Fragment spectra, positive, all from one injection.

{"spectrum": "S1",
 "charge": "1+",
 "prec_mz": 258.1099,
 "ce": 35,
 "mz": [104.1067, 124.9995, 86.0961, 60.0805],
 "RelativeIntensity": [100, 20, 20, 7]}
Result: Ion formula C8H21NO6P+; adduct and structure open. Class: Glycerophospholipids. Retention 64 s.
Fragment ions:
60.0805 C3H10N+
86.0961 C5H12N+
104.1067 C5H14NO+
124.9995 C2H6O4P+

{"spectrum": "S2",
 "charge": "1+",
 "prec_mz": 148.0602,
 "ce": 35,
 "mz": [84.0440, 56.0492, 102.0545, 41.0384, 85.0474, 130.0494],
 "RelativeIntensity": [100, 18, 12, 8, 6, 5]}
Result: Putatively glutamic acid (C5H9NO4, [M+H]+): NC(CCC(=O)O)C(=O)O. Retention 64 s.
Fragment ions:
41.0384 C3H5+
56.0492 C3H6N+
84.0440 C4H6NO+
102.0545 C4H8NO2+

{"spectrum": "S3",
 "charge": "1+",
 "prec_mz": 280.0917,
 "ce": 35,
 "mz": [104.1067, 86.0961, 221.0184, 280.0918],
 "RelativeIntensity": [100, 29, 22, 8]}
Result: Level 2: Glycero-3-phosphocholine | C8H20NO6P | [M+Na]+ | O(CC[N+](C)(C)C)P(=O)([O-])OCC(O)CO. Retention 65 s.
Fragment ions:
86.0961 C5H12N+
104.1067 C5H14NO+ choline
221.0184 C5H11NaO6P+ (piece *CCOP(=O)([O-])OCC(O)CO)
280.0918 C8H20NNaO6P+ precursor

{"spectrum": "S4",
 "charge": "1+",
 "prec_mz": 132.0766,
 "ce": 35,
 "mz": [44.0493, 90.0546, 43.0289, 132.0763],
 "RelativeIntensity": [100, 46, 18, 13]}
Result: Level 2: Creatine | C4H9N3O2 | [M+H]+ | CN(CC(=O)O)C(=N)N. Retention 66 s.
Fragment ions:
44.0493 C2H6N+
90.0546 C3H8NO2+
132.0763 C4H10N3O2+ precursor

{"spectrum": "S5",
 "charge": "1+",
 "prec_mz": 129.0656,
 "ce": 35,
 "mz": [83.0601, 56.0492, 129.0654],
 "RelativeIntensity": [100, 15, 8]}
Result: Ion formula C5H9N2O2+; adduct and structure open. Retention 66 s.
Fragment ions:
56.0492 C3H6N+
83.0601 C4H7N2+
129.0654 C5H9N2O2+ precursor

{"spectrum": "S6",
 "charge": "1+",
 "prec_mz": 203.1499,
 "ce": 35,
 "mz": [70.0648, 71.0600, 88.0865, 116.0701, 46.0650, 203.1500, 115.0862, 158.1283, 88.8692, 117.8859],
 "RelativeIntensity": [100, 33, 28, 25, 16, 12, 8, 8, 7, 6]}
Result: Ion C8H19N4O2+, likely [M+H]+ of C8H18N4O2; structure open. Class: Carboxylic acids and derivatives. Retention 66 s.
Fragment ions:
46.0650 C2H8N+
70.0648 C4H8N+
71.0600 C3H7N2+
88.0865 C3H10N3+
115.0862 C5H11N2O+
116.0701 C5H10NO2+
158.1283 C7H16N3O+
203.1500 C8H19N4O2+ precursor

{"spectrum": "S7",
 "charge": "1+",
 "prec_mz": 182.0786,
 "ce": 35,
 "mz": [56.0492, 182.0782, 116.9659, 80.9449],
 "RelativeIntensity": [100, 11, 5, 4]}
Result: Ion formula C7H13NNaO3+; adduct and structure open. This ion alone may not settle the call. Retention 67 s.
Fragment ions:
56.0492 C3H6N+
182.0782 C7H13NNaO3+ precursor

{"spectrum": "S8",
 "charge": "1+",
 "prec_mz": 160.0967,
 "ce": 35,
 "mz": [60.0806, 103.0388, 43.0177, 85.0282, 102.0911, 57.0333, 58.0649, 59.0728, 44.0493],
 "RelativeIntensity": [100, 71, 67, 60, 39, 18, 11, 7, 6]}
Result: Ion formula C7H14NO3+; adduct and structure open. Retention 67 s.
Fragment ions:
43.0177 C2H3O+
44.0493 C2H6N+
57.0333 C3H5O+
58.0649 C3H8N+
60.0806 C3H10N+
85.0282 C4H5O2+
102.0911 C5H12NO+
103.0388 C4H7O3+
Ranked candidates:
C[N+](C)(C)CC(O)C(=O)C=O as [M]+ (in silico) 0.22
3-Dehydrocarnitine, C[N+](C)(C)CC(=O)CC(=O)O as [M+H]+ 0.03
not listed 0.75

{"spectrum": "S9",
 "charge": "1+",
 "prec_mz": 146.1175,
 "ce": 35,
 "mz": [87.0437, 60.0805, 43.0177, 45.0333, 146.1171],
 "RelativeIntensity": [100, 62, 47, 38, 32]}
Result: Ion C7H16NO2+, likely [M]+ of C7H16NO2; structure open. Retention 67 s.
Fragment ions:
43.0177 C2H3O+
45.0333 C2H5O+
60.0805 C3H10N+
87.0437 C4H7O2+
146.1171 C7H16NO2+ precursor
Ranked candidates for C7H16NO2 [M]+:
Deoxycarnitine, C[N+](C)(C)CCCC(=O)O 0.31
Acetylcholine, CC(=O)OCC[N+](C)(C)C 0.10
not listed 0.59

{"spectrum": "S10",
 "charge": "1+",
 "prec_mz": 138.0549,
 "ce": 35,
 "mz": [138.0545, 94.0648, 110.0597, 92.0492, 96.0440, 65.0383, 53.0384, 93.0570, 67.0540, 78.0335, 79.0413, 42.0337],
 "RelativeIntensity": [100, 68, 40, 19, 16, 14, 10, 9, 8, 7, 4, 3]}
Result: Ion formula C7H8NO2+; adduct and structure open. Class: Pyridines and derivatives. Retention 68 s.
Fragment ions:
42.0337 C2H4N+
53.0384 C4H5+
65.0383 C5H5+
67.0540 C5H7+
78.0335 C5H4N+
92.0492 C6H6N+
93.0570 C6H7N+•
94.0648 C6H8N+
96.0440 C5H6NO+
110.0597 C6H8NO+
138.0545 C7H8NO2+ precursor

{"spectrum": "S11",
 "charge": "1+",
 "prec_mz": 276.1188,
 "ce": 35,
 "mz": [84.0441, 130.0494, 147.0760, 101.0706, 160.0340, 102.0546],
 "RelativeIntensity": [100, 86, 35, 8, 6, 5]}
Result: Ion formula C10H18N3O6+; adduct and structure open. Retention 68 s.
Fragment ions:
84.0441 C4H6NO+
101.0706 C4H9N2O+
102.0546 C4H8NO2+
130.0494 C5H8NO3+
147.0760 C5H11N2O3+
160.0340 C4H6N3O4+

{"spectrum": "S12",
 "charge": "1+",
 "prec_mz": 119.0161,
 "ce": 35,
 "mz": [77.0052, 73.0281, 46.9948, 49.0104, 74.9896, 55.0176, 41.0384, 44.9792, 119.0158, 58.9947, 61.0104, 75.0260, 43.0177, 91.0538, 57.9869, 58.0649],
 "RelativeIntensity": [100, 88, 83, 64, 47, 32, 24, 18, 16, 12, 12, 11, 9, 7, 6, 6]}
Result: Precursor ion composition C4H7O2S+; no structure assigned. Retention 73 s.
Fragment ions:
41.0384 C3H5+
43.0177 C2H3O+
44.9792 CHS+
46.9948 CH3S+
49.0104 CH5S+
55.0176 C3H3O+
58.9947 C2H3S+
61.0104 C2H5S+
73.0281 C3H5O2+
74.9896 C2H3OS+
75.0260 C3H7S+
77.0052 C2H5OS+
119.0158 C4H7O2S+ precursor

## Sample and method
Species: Homo sapiens
Acquired on: Thermo Orbitrap Fusion Lumos Tribrid
Time: day 28 after CAR T infusion
Treatment: CD19 CAR T cell therapy
Method: reversed-phase positive
Material: bone marrow serum
Clinical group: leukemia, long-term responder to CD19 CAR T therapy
Sample: outcome: Long-term responders
Data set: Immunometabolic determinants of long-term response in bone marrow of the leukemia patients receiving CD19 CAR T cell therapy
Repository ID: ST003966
